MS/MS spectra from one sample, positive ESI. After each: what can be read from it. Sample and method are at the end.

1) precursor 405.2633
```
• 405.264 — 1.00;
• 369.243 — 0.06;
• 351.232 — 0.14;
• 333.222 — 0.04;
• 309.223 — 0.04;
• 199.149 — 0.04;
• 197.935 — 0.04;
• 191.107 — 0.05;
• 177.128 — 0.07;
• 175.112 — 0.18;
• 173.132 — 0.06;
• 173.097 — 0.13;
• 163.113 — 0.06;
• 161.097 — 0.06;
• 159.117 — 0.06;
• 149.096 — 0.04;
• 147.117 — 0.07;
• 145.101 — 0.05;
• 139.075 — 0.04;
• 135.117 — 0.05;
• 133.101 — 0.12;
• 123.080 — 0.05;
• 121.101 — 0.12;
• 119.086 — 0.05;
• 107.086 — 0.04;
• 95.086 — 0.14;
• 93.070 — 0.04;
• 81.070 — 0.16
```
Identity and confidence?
Likely formula C24H36O5 ([M+H]+, ion C24H37O5+). Class: Steroids and steroid derivatives. It comes off at 314 s.
Peak assignments: 81.070 C6H9+ | 93.070 C7H9+ | 95.086 C7H11+ | 107.086 C8H11+ | 119.086 C9H11+ | 121.101 C9H13+ | 123.080 C8H11O+ | 133.101 C10H13+ | 135.117 C10H15+ | 139.075 C8H11O2+ | 145.101 C11H13+ | 147.117 C11H15+ | 149.096 C10H13O+ | 159.117 C12H15+ | 161.097 C11H13O+ | 163.113 C11H15O+ | 173.097 C12H13O+ | 173.132 C13H17+ | 175.112 C12H15O+ | 177.128 C12H17O+ | 191.107 C12H15O2+ | 199.149 C15H19+ | 309.223 C22H29O+ | 333.222 C24H29O+ | 351.232 C24H31O2+ | 369.243 C24H33O3+ | 405.264 C24H37O5+ precursor

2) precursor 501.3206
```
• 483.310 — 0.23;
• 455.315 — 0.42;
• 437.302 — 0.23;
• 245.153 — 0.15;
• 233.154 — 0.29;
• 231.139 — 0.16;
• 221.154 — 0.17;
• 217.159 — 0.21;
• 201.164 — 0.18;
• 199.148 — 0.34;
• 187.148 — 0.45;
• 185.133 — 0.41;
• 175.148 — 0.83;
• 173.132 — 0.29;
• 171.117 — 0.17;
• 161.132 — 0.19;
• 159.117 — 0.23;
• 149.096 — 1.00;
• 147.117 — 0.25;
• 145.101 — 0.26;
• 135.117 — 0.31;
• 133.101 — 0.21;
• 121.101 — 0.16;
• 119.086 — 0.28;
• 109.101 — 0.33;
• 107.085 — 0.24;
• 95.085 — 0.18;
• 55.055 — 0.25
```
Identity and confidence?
Likely formula C30H44O6 ([M+H]+, ion C30H45O6+). Class: Prenol lipids. It comes off at 321 s.
Chance of each structure for C30H44O6 [M+H]+: Diospyric acid a, C=C1CCC2(C(=O)O)CCC3(C)C(=CCC4C5(C)CCC(O)C(C)(C(=O)O)C5CCC43C)C2C1(C)O, p=0.08 | CC1=C(C)C2C3=CCC4C5(C)CC(O)C(O)C(C)(C(=O)O)C5CCC4(C)C3(C)CCC2C(C(=O)O)C1, p=0.04 | CC1CC(=O)C2(C)CCC3(C)C(=C(O)C(=O)C4C5(C)CCC(O)C(C)(C(=O)O)C5CCC43C)C2C1C, p=0.04 | CC1(C)C=C2C3=CCC4C5(C)CC(O)C(O)C(C)(C(=O)O)C5CCC4(C)C3(C)CCC2(C(=O)O)CC1, p=0.03 | not listed, p=0.81
Peak assignments: 55.055 C4H7+ | 95.085 C7H11+ | 107.085 C8H11+ | 109.101 C8H13+ | 119.086 C9H11+ | 121.101 C9H13+ | 133.101 C10H13+ | 135.117 C10H15+ | 145.101 C11H13+ | 147.117 C11H15+ | 149.096 C10H13O+ | 159.117 C12H15+ | 161.132 C12H17+ | 171.117 C13H15+ | 173.132 C13H17+ | 175.148 C13H19+ | 185.133 C14H17+ | 187.148 C14H19+ | 199.148 C15H19+ | 201.164 C15H21+ | 217.159 C15H21O+ | 221.154 C14H21O2+ | 231.139 C15H19O2+ | 233.154 C15H21O2+ | 245.153 C16H21O2+ | 455.315 C29H43O4+ | 483.310 C30H43O5+

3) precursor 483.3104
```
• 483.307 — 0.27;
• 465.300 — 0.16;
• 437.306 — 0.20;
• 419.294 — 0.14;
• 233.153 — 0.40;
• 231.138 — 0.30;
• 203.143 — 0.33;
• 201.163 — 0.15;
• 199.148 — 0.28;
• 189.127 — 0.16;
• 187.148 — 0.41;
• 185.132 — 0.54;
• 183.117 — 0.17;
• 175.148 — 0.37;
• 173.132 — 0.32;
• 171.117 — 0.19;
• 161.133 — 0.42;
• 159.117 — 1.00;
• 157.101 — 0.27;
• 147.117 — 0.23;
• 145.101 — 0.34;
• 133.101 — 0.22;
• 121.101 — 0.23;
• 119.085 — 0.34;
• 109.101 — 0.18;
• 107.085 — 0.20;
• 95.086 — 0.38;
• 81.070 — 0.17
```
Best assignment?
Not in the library, but it fragments like Bridgesigenin A (CC1(CO)CC2C3=CCC4C5(C)CCC(O)C(C)(C)C5CCC4(C)C3(C)C3CC2(CC1O)C(=O)O3) offset by -4.0313 = -H4. Formula C30H42O5, [M+H]+. The scaffold is a hypothesis. Co-elutes with scan 2, which gives this ion as a fragment: possibly formed in the source. It comes off at 321 s.
Peak assignments: 107.085 C8H11+ | 109.101 C8H13+ | 119.085 C9H11+ | 121.101 C9H13+ | 133.101 C10H13+ | 145.101 C11H13+ | 147.117 C11H15+ | 157.101 C12H13+ | 159.117 C12H15+ | 161.133 C12H17+ | 171.117 C13H15+ | 173.132 C13H17+ | 175.148 C13H19+ | 183.117 C14H15+ | 185.132 C14H17+ | 187.148 C14H19+ | 189.127 C13H17O+ | 199.148 C15H19+ | 201.163 C15H21+ | 203.143 C14H19O+ | 233.153 C15H21O2+ | 419.294 C29H39O2+ | 483.307 C30H43O5+ precursor

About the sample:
Species: Rattus norvegicus
Instrument: Q Exactive
Study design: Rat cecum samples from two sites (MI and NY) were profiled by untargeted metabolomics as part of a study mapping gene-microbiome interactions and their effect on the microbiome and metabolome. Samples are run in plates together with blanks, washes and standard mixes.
Extract: 50% MeOH
Setting: site MI
Method: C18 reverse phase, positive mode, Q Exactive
Material: cecum
Project: CMI - SEED - Cecum Metabolomics
